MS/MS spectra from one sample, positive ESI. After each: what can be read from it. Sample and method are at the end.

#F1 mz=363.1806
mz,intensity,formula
363.1794,999,precursor
345.1697,705,C20H25O5+ (loss of H2O)
317.1746,542,C19H25O4+ (loss of CH2O2)
299.1642,504,C19H23O3+ (loss of CH2O2 + H2O)
285.1484,501,C18H21O3+ (loss of C2H6O3)
303.1585,397,C18H23O4+ (loss of C2H4O2)
271.1694,382,C18H23O2+ (loss of C2H4O4)
257.1542,377,C17H21O2+
119.0854,362,C9H11+
239.1433,358,C17H19O+
157.1019,347,C12H13+
107.0858,329,C8H11+
197.1320,315,C15H17+
159.1165,314,C12H15+
121.1013,310,C9H13+
346.2101,308,
145.1006,302,C11H13+
327.1597,300,C20H23O4+ (loss of 2 H2O)
171.1166,292,C13H15+
331.1539,280,C19H23O5+ (loss of CH4O)
299.2003,274,
211.1486,269,C16H19+
Call: Likely formula C20H26O6 ([M+H]+, ion C20H27O6+). Confidence 0.92. RT 8.4 min.

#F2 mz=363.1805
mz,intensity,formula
363.1790,999,precursor
345.1694,677,C20H25O5+ (loss of H2O)
285.1490,532,C18H21O3+ (loss of C2H6O3)
317.1749,480,C19H25O4+ (loss of CH2O2)
345.2064,368,
159.1172,357,C12H15+
303.1591,341,C18H23O4+ (loss of C2H4O2)
133.1007,334,C10H13+
157.1011,328,C12H13+
327.1956,322,
299.1645,319,C19H23O3+ (loss of CH2O2 + H2O)
239.1432,312,C17H19O+
271.1693,311,C18H23O2+ (loss of C2H4O4)
257.1549,310,
197.1331,279,C15H17+
327.1575,273,
119.0856,268,C9H11+
121.1014,264,C9H13+
171.1163,264,C13H15+
161.0966,250,C11H13O+
225.1278,248,C16H17O+
271.1330,235,C17H19O3+ (loss of C3H8O3)
Call: Likely formula C20H26O6 ([M+H]+, ion C20H27O6+). Confidence 0.91. RT 8.5 min.

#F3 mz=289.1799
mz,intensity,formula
289.1802,999,precursor
271.1696,638,C18H23O2+ (loss of H2O)
243.1379,389,C16H19O2+ (loss of C2H6O)
243.1743,350,C17H23O+ (loss of CH2O2)
271.1338,290,
229.1213,279,
229.1581,255,C16H21O+ (loss of C2H4O2)
187.1121,230,C13H15O+
157.1016,225,C12H13+
159.1173,225,C12H15+
133.1012,209,C10H13+
171.1169,207,C13H15+
119.0855,196,C9H11+
197.1327,192,C15H17+ (loss of C3H8O3)
183.1167,181,C14H15+
225.1636,170,C17H21+ (loss of CH2O2 + H2O)
215.1069,167,C14H15O2+ (loss of C4H10O)
201.1281,167,C14H17O+ (loss of C4H8O2)
95.0857,162,C7H11+
225.1285,155,C16H17O+ (loss of C2H8O2)
173.1321,154,C13H17+
145.1012,153,C11H13+
Call: Composition C18H25O3+; not identified further. Confidence 1.00. RT 8.4 min.

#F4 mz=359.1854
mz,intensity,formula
359.1848,999,precursor
341.1752,369,C21H25O4+ (loss of H2O)
313.1808,195,C20H25O3+ (loss of CH2O2)
341.2125,175,
145.1015,151,C11H13+
295.1702,138,C20H23O2+ (loss of CH2O2 + H2O)
281.1533,136,C19H21O2+ (loss of C2H6O3)
133.1012,125,C10H13+
119.0857,123,C9H11+
299.1646,122,C19H23O3+ (loss of C2H4O2)
183.1172,114,C14H15+
267.1386,112,C18H19O2+ (loss of C3H8O3)
95.0857,109,C7H11+
157.1015,108,C12H13+
121.1012,106,C9H13+
159.1175,105,C12H15+
267.1743,105,C19H23O+ (loss of C2H4O4)
171.1171,103,C13H15+
195.1172,103,C15H15+
197.1329,103,C15H17+
323.1649,103,C21H23O3+ (loss of 2 H2O)
93.0700,101,C7H9+
Call: Composition C21H27O5+; not identified further. Confidence 0.99. RT 8.7 min.

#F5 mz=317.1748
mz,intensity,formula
317.1747,999,precursor
299.1642,560,C19H23O3+ (loss of H2O)
271.1696,431,C18H23O2+ (loss of CH2O2)
257.1542,268,C17H21O2+ (loss of C2H4O2)
157.1016,233,C12H13+
145.1015,212,C11H13+
299.1289,212,
183.1172,203,C14H15+
253.1593,203,C18H21O+ (loss of CH2O2 + H2O)
211.1484,201,C16H19+
197.1322,195,C15H17+
119.0858,195,C9H11+
299.2005,194,
171.1172,186,C13H15+
169.1010,185,C13H13+
211.1114,184,C15H15O+
281.1528,177,C19H21O2+ (loss of 2 H2O)
239.1433,175,C17H19O+ (loss of C2H6O3)
243.1382,172,C16H19O2+ (loss of C3H6O2)
187.1115,169,C13H15O+
95.0857,166,C7H11+
271.1332,163,C17H19O3+ (loss of C2H6O)
Call: Composition C19H25O4+; not identified further. Confidence 1.00. RT 8.6 min.

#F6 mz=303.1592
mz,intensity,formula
303.1591,999,precursor
285.1487,525,C18H21O3+ (loss of H2O)
257.1537,483,C17H21O2+ (loss of CH2O2)
243.1380,314,C16H19O2+ (loss of C2H4O2)
285.1850,297,
197.1325,250,C15H17+
171.1173,219,C13H15+
157.1012,195,C12H13+
133.1011,186,C10H13+
149.0960,185,C10H13O+
159.1174,180,C12H15+
215.1441,176,C15H19O+ (loss of C3H4O3)
145.1010,174,C11H13+
183.1166,173,C14H15+
225.1266,170,C16H17O+ (loss of C2H6O3)
239.1435,170,C17H19O+ (loss of CH2O2 + H2O)
173.0964,166,C12H13O+
201.1273,161,C14H17O+
201.0904,157,C13H13O2+
159.0807,153,C11H11O+
187.1120,141,C13H15O+
119.0858,141,C9H11+
Call: Composition C18H23O4+; not identified further. Confidence 1.00. RT 8.4 min.

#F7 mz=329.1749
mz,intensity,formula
329.1745,999,precursor
311.1642,405,C20H23O3+ (loss of H2O)
283.1696,343,C19H23O2+ (loss of CH2O2)
269.1542,175,C18H21O2+ (loss of C2H4O2)
269.0813,167,
265.1595,151,C19H21O+ (loss of CH2O2 + H2O)
251.1459,141,
183.1167,136,C14H15+
93.0699,135,C7H9+
227.1071,132,C15H15O2+
195.1169,129,C15H15+
175.0754,124,C11H11O2+
107.0857,119,C8H11+
147.0806,119,C10H11O+
241.1589,118,C17H21O+ (loss of C3H4O3)
255.1388,115,C17H19O2+ (loss of C3H6O2)
159.1171,107,C12H15+
143.0855,107,C11H11+
119.0856,107,C9H11+
237.1639,107,C18H21+ (loss of C2H4O4)
223.1487,106,C17H19+
145.1015,104,C11H13+
Call: Composition C20H25O4+; not identified further. Confidence 0.99. RT 8.4 min.

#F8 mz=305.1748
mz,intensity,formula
305.1748,999,precursor
287.1642,774,C18H23O3+ (loss of H2O)
259.1695,600,C17H23O2+ (loss of CH2O2)
245.1535,310,C16H21O2+ (loss of C2H4O2)
241.1585,295,C17H21O+ (loss of CH2O2 + H2O)
159.1172,290,C12H15+
157.1012,277,C12H13+
199.1483,265,
269.1543,247,C18H21O2+ (loss of 2 H2O)
145.1012,238,C11H13+
245.1179,237,C15H17O3+ (loss of C3H8O)
203.1062,215,C13H15O2+
171.1170,214,C13H15+
189.0912,211,C12H13O2+
185.1328,211,C14H17+
241.1217,204,
107.0857,203,C8H11+
227.1428,194,C16H19O+ (loss of C2H6O3)
205.1222,192,
199.1117,189,C14H15O+
217.1585,183,C15H21O+ (loss of C3H4O3)
119.0858,179,C9H11+
Call: Level 3: related to the [M+H]+ ion of parthenolide, C=C1C(=O)OC2C1CCC(C)=CCCC1(C)OC21, with +C3H4O (+56.0262 Da). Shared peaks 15, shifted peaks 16. Formula C18H24O4, [M+H]+. The scaffold is a hypothesis. RT 8.4 min.

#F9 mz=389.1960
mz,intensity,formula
389.1968,999,precursor
371.1853,399,C22H27O5+ (loss of H2O)
343.1909,263,C21H27O4+ (loss of CH2O2)
325.1804,212,C21H25O3+ (loss of CH2O2 + H2O)
283.1698,185,C19H23O2+
157.1016,161,C12H13+
311.1647,160,C20H23O3+ (loss of C2H6O3)
107.0857,149,C8H11+
159.1172,148,C12H15+
109.1013,141,C8H13+
95.0858,140,C7H11+
119.0856,138,C9H11+
353.1743,138,C22H25O4+ (loss of 2 H2O)
269.1537,135,C18H21O2+
145.1012,131,C11H13+
329.1765,125,
297.1865,124,
229.1228,123,C15H17O2+
371.2235,121,
121.1013,121,C9H13+
93.0700,116,C7H9+
169.1018,115,C13H13+
Call: Composition C22H29O6+; not identified further. Confidence 1.00. RT 8.7 min.

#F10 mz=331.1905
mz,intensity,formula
331.1909,999,precursor
313.1803,530,C20H25O3+ (loss of H2O)
285.1850,400,C19H25O2+ (loss of CH2O2)
271.1690,293,C18H23O2+ (loss of C2H4O2)
295.1693,264,C20H23O2+ (loss of 2 H2O)
271.1345,240,
171.1169,236,C13H15+
313.1434,216,
197.1327,214,C15H17+
157.1011,208,C12H13+
267.1745,204,C19H23O+ (loss of CH2O2 + H2O)
107.0855,195,C8H11+
185.1323,190,C14H17+
225.1640,189,C17H21+
119.0855,180,C9H11+
285.1490,175,C18H21O3+ (loss of C2H6O)
253.1592,168,C18H21O+ (loss of C2H6O3)
229.1230,166,C15H17O2+
203.1068,166,C13H15O2+
211.1481,165,C16H19+
243.1380,164,C16H19O2+ (loss of C4H8O2)
145.1011,164,C11H13+
Call: Composition C20H27O4+; not identified further. Confidence 1.00. RT 8.6 min.

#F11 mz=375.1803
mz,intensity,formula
375.1793,999,precursor
357.1694,401,C21H25O5+ (loss of H2O)
357.2068,253,
311.1641,253,C20H23O3+ (loss of CH2O2 + H2O)
329.1749,217,C20H25O4+ (loss of CH2O2)
283.1698,209,C19H23O2+ (loss of C2H4O4)
339.1962,197,
269.1541,195,C18H21O2+
311.2005,190,
119.0854,185,C9H11+
157.1008,181,C12H13+
329.2119,169,
297.1487,162,C19H21O3+ (loss of C2H6O3)
255.1380,155,C17H19O2+
105.0699,144,C8H9+
227.1428,144,C16H19O+
107.0856,143,C8H11+
143.0858,142,C11H11+
145.1016,136,C11H13+
209.1322,133,C16H17+
197.1325,132,C15H17+
251.1433,132,C18H19O+
Call: Composition C21H27O6+; not identified further. Confidence 1.00. RT 8.4 min.

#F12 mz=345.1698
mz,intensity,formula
345.1690,999,precursor
327.1594,373,C20H23O4+ (loss of H2O)
242.2390,327,
299.1642,324,C19H23O3+ (loss of CH2O2)
285.1487,229,C18H21O3+ (loss of C2H4O2)
281.1541,224,C19H21O2+ (loss of CH2O2 + H2O)
267.1381,205,C18H19O2+ (loss of C2H6O3)
157.1012,191,C12H13+
327.1961,186,
145.1012,167,C11H13+
253.1592,166,C18H21O+ (loss of C2H4O4)
241.2371,161,
121.1005,158,C9H13+
299.2005,157,
239.1437,154,C17H19O+
119.0857,154,C9H11+
257.1545,153,C17H21O2+ (loss of C3H4O3)
171.1170,141,C13H15+
169.1017,130,C13H13+
225.1272,130,C16H17O+
309.1488,130,C20H21O3+ (loss of 2 H2O)
197.1328,129,C15H17+
Call: Composition C20H25O5+; not identified further. Confidence 1.00. RT 8.5 min.

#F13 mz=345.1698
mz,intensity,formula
345.1690,999,precursor
327.1589,367,C20H23O4+ (loss of H2O)
299.1646,325,C19H23O3+ (loss of CH2O2)
327.1967,290,
165.0908,269,C10H13O2+
285.1494,247,C18H21O3+ (loss of C2H4O2)
267.1381,222,C18H19O2+ (loss of C2H6O3)
299.2013,209,
281.1541,199,C19H21O2+ (loss of CH2O2 + H2O)
171.1169,196,C13H15+
271.1692,190,C18H23O2+ (loss of C2H2O3)
157.1016,184,C12H13+
225.1278,180,C16H17O+
257.1537,176,C17H21O2+ (loss of C3H4O3)
285.1852,176,
145.1014,175,C11H13+
119.0855,167,C9H11+
197.1329,165,C15H17+
309.1495,164,C20H21O3+ (loss of 2 H2O)
107.0857,163,C8H11+
95.0856,157,C7H11+
173.0963,156,C12H13O+
Call: Composition C20H25O5+; not identified further. Confidence 1.00. RT 8.7 min.

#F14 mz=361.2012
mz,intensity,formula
361.2011,999,precursor
343.1911,807,C21H27O4+ (loss of H2O)
343.1533,523,
192.0862,515,
315.1958,482,C20H27O3+ (loss of CH2O2)
297.1858,425,C20H25O2+ (loss of CH2O2 + H2O)
297.1487,364,C19H21O3+ (loss of C2H8O2)
325.1793,354,C21H25O3+ (loss of 2 H2O)
283.1696,352,C19H23O2+ (loss of C2H6O3)
133.1011,337,C10H13+
109.0651,335,C7H9O+
315.1592,323,C19H23O4+ (loss of C2H6O)
301.1440,319,C18H21O4+ (loss of C3H8O)
269.1540,312,C18H21O2+ (loss of C3H8O3)
241.1226,307,C16H17O2+
193.0887,306,
255.1383,297,C17H19O2+
107.0858,296,C8H11+
157.1012,295,C12H13+
199.1124,288,C14H15O+
164.0919,282,
159.1171,281,C12H15+
Call: Composition C21H29O5+; not identified further. Confidence 0.99. RT 8.4 min.

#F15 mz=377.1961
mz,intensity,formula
377.1951,999,precursor
359.1855,803,C21H27O5+ (loss of H2O)
313.1803,493,C20H25O3+ (loss of CH2O2 + H2O)
299.1639,467,C19H23O3+ (loss of C2H6O3)
341.1746,441,C21H25O4+ (loss of 2 H2O)
331.1906,426,C20H27O4+ (loss of CH2O2)
271.1693,409,C18H23O2+
171.1172,380,C13H15+
285.1850,362,C19H25O2+ (loss of C2H4O4)
119.0855,340,C9H11+
281.1536,319,C19H21O2+ (loss of C2H8O4)
133.1015,298,C10H13+
317.1754,288,C19H25O4+ (loss of C2H4O2)
327.1583,285,C20H23O4+ (loss of CH6O2)
157.1010,282,C12H13+
121.1012,275,C9H13+
159.1166,249,C12H15+
257.1536,244,C17H21O2+
239.1433,244,C17H19O+
109.0649,236,C7H9O+
345.1703,234,C20H25O5+ (loss of CH4O)
173.0965,231,C12H13O+
Call: Composition C21H29O6+; not identified further. Confidence 1.00. RT 8.4 min.

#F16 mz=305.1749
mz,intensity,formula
305.1748,999,precursor
287.1646,655,C18H23O3+ (loss of H2O)
259.1699,495,C17H23O2+ (loss of CH2O2)
113.0597,431,C6H9O2+
245.1539,345,C16H21O2+ (loss of C2H4O2)
159.1171,273,C12H15+
199.1484,270,C15H19+
171.1171,259,C13H15+
241.1592,259,C17H21O+ (loss of CH2O2 + H2O)
114.0631,258,
157.1011,256,C12H13+
133.1013,250,C10H13+
269.1534,228,C18H21O2+ (loss of 2 H2O)
107.0856,215,C8H11+
173.1329,205,C13H17+
203.1437,196,C14H19O+
227.1431,192,C16H19O+ (loss of C2H6O3)
185.1331,181,C14H17+
201.1275,179,C14H17O+
287.1299,176,
119.0852,175,C9H11+
161.0959,170,C11H13O+
Call: Composition C18H25O4+; not identified further. Confidence 1.00. RT 8.6 min.

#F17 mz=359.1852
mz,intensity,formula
359.1844,999,precursor
341.1750,384,C21H25O4+ (loss of H2O)
281.1539,226,C19H21O2+ (loss of C2H6O3)
313.1801,217,C20H25O3+ (loss of CH2O2)
295.1694,181,C20H23O2+ (loss of CH2O2 + H2O)
341.2120,166,
171.1169,166,C13H15+
299.1646,163,C19H23O3+ (loss of C2H4O2)
209.1327,161,C16H17+
159.1173,159,C12H15+
253.1591,145,C18H21O+
157.1015,142,C12H13+
95.0857,141,C7H11+
185.1325,139,C14H17+
183.1169,131,C14H15+
133.1013,127,C10H13+
211.1120,126,C15H15O+
281.1172,124,C18H17O3+ (loss of C3H10O2)
267.1742,124,C19H23O+ (loss of C2H4O4)
145.1014,123,C11H13+
199.1119,123,C14H15O+
239.1429,123,C17H19O+
Call: Composition C21H27O5+; not identified further. Confidence 1.00. RT 8.5 min.

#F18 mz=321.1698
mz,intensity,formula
303.1596,999,C18H23O4+ (loss of H2O)
321.1696,930,precursor
285.1489,707,C18H21O3+ (loss of 2 H2O)
257.1536,658,C17H21O2+ (loss of CH2O2 + H2O)
275.1645,523,C17H23O3+ (loss of CH2O2)
159.1169,492,C12H15+
107.0858,470,C8H11+
215.1435,400,C15H19O+
119.0853,385,C9H11+
303.1957,377,
261.1495,358,C16H21O3+ (loss of C2H4O2)
133.1012,349,C10H13+
243.1380,349,C16H19O2+ (loss of C2H6O3)
187.1115,338,C13H15O+
173.1334,336,C13H17+
285.1851,311,
229.1593,303,C16H21O+ (loss of C2H4O4)
201.1276,303,C14H17O+
173.0962,283,C12H13O+
145.1013,282,C11H13+
109.0650,276,C7H9O+
121.1011,274,C9H13+
Call: Likely formula C18H24O5 ([M+H]+, ion C18H25O5+). Confidence 0.90. RT 8.6 min.

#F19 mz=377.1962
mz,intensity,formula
377.1957,999,precursor
359.1851,738,C21H27O5+ (loss of H2O)
299.1640,479,C19H23O3+ (loss of C2H6O3)
313.1802,383,C20H25O3+ (loss of CH2O2 + H2O)
281.1537,368,C19H21O2+ (loss of C2H8O4)
257.1537,363,C17H21O2+
331.1904,360,C20H27O4+ (loss of CH2O2)
171.1172,330,C13H15+
239.1424,329,C17H19O+
145.1010,311,C11H13+
327.1587,299,C20H23O4+ (loss of CH6O2)
341.1757,288,C21H25O4+ (loss of 2 H2O)
271.1693,274,C18H23O2+
285.1489,274,C18H21O3+ (loss of C3H8O3)
119.0856,263,C9H11+
121.1012,263,C9H13+
285.1853,256,C19H25O2+ (loss of C2H4O4)
159.1174,241,C12H15+
107.0856,240,C8H11+
161.0964,233,C11H13O+
185.1328,231,C14H17+
243.1382,230,C16H19O2+
Call: Composition C21H29O6+; not identified further. Class: Prenol lipids. Confidence 1.00. RT 8.6 min.

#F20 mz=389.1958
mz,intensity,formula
389.1951,999,precursor
371.1844,382,C22H27O5+ (loss of H2O)
311.1642,234,C20H23O3+ (loss of C2H6O3)
343.1905,220,C21H27O4+ (loss of CH2O2)
325.1799,205,C21H25O3+ (loss of CH2O2 + H2O)
145.1011,183,C11H13+
353.1752,175,C22H25O4+ (loss of 2 H2O)
95.0858,173,C7H11+
171.1170,163,C13H15+
133.1014,157,C10H13+
371.2231,155,
123.0804,145,C8H11O+
269.1543,142,C18H21O2+
283.1701,139,C19H23O2+
119.0855,136,C9H11+
121.1014,133,C9H13+
157.1013,131,C12H13+
195.1173,127,C15H15+
307.1697,121,C21H23O2+ (loss of CH6O4)
159.1169,119,C12H15+
211.1115,114,C15H15O+
227.1436,114,C16H19O+
Call: Composition C22H29O6+; not identified further. Confidence 1.00. RT 8.5 min.

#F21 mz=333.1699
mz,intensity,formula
333.1691,999,precursor
315.1592,653,C19H23O4+ (loss of H2O)
315.1957,569,
287.1646,458,C18H23O3+ (loss of CH2O2)
125.0962,371,C8H13O+
287.2005,368,
227.1434,337,C16H19O+
273.1487,334,C17H21O3+ (loss of C2H4O2)
269.1541,332,C18H21O2+ (loss of CH2O2 + H2O)
185.1325,314,C14H17+
255.1382,299,C17H19O2+ (loss of C2H6O3)
269.1894,298,
107.0854,287,C8H11+
213.1283,283,C15H17O+
171.1167,282,C13H15+
159.1167,282,C12H15+
145.1014,274,C11H13+
109.1012,271,C8H13+
241.1589,263,C17H21O+ (loss of C2H4O4)
297.1848,256,
157.1010,233,C12H13+
119.0855,222,C9H11+
Call: Composition C19H25O5+; not identified further. Confidence 1.00. RT 8.4 min.

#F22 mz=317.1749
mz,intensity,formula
317.1750,999,precursor
299.1646,465,C19H23O3+ (loss of H2O)
271.1696,418,C18H23O2+ (loss of CH2O2)
257.1538,232,C17H21O2+ (loss of C2H4O2)
256.2632,221,
253.1582,196,C18H21O+ (loss of CH2O2 + H2O)
171.1172,192,C13H15+
211.1483,191,C16H19+
119.0857,176,C9H11+
169.1013,173,C13H13+
201.1273,159,C14H17O+
145.1015,159,C11H13+
299.1287,156,
197.1327,153,C15H17+
183.1173,151,C14H15+
225.1638,149,C17H21+ (loss of C2H4O4)
239.1436,146,C17H19O+ (loss of C2H6O3)
157.1010,143,C12H13+
133.1013,136,C10H13+
159.1170,131,C12H15+
299.2007,131,
187.1122,129,C13H15O+
Call: Composition C19H25O4+; not identified further. Confidence 1.00. RT 8.7 min.

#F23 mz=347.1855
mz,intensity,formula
347.1857,999,precursor
329.1750,702,C20H25O4+ (loss of H2O)
283.1696,412,C19H23O2+ (loss of CH2O2 + H2O)
301.1802,320,C19H25O3+ (loss of CH2O2)
311.1645,305,C20H23O3+ (loss of 2 H2O)
287.1646,287,C18H23O3+ (loss of C2H4O2)
269.1541,283,C18H21O2+ (loss of C2H6O3)
255.1745,241,C18H23O+ (loss of C2H4O4)
183.1175,208,C14H15+
107.0856,199,C8H11+
227.1435,199,C16H19O+
133.1014,195,C10H13+
185.1321,193,C14H17+
241.1591,189,C17H21O+
145.1013,189,C11H13+
171.1169,186,C13H15+
119.0857,184,C9H11+
157.1012,182,C12H13+
159.1173,181,C12H15+
105.0702,164,C8H9+
121.1014,161,C9H13+
173.1327,159,C13H17+
Call: Composition C20H27O5+; not identified further. Confidence 1.00. RT 8.4 min.

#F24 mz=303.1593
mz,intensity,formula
303.1591,999,precursor
285.1487,562,C18H21O3+ (loss of H2O)
257.1538,426,C17H21O2+ (loss of CH2O2)
285.1847,341,
243.1382,278,C16H19O2+ (loss of C2H4O2)
239.1433,229,C17H19O+ (loss of CH2O2 + H2O)
157.1012,222,C12H13+
159.1172,216,C12H15+
171.1170,202,C13H15+
211.1478,195,C16H19+ (loss of C2H4O4)
197.1323,194,C15H17+
145.1013,189,C11H13+
225.1279,180,C16H17O+ (loss of C2H6O3)
107.0856,177,C8H11+
119.0857,176,C9H11+
183.1170,176,C14H15+
173.0961,171,C12H13O+
229.1232,161,C15H17O2+ (loss of C3H6O2)
133.1014,158,C10H13+
215.1423,155,C15H19O+ (loss of C3H4O3)
175.1122,150,C12H15O+
201.0923,148,
Call: Composition C18H23O4+; not identified further. Confidence 1.00. RT 8.6 min.

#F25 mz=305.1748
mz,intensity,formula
305.1748,999,precursor
287.1643,671,C18H23O3+ (loss of H2O)
259.1699,520,C17H23O2+ (loss of CH2O2)
241.1587,293,C17H21O+ (loss of CH2O2 + H2O)
269.1541,289,C18H21O2+ (loss of 2 H2O)
171.1170,278,C13H15+
157.1016,269,C12H13+
245.1530,263,C16H21O2+ (loss of C2H4O2)
119.0857,239,C9H11+
199.1484,239,C15H19+
159.1172,229,C12H15+
107.0855,228,C8H11+
185.1325,227,C14H17+
187.1127,224,C13H15O+
203.1062,216,C13H15O2+
227.1429,213,C16H19O+ (loss of C2H6O3)
145.1013,206,C11H13+
201.1272,204,C14H17O+
133.1011,188,C10H13+
245.1169,185,C15H17O3+ (loss of C3H8O)
217.1227,182,C14H17O2+ (loss of C4H8O2)
199.1121,177,C14H15O+
Call: Composition C18H25O4+; not identified further. Confidence 1.00. RT 8.6 min.

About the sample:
Source given for the study: environmental samples
Instrument: Q Exactive
Study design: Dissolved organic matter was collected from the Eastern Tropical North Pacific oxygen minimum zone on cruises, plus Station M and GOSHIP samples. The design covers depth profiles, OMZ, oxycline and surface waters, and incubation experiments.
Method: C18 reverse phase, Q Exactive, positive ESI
Extract: solid phase extraction (PPL), methanol
Material: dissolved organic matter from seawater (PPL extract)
Study: Lab ETNP 2017 and 2018
MassIVE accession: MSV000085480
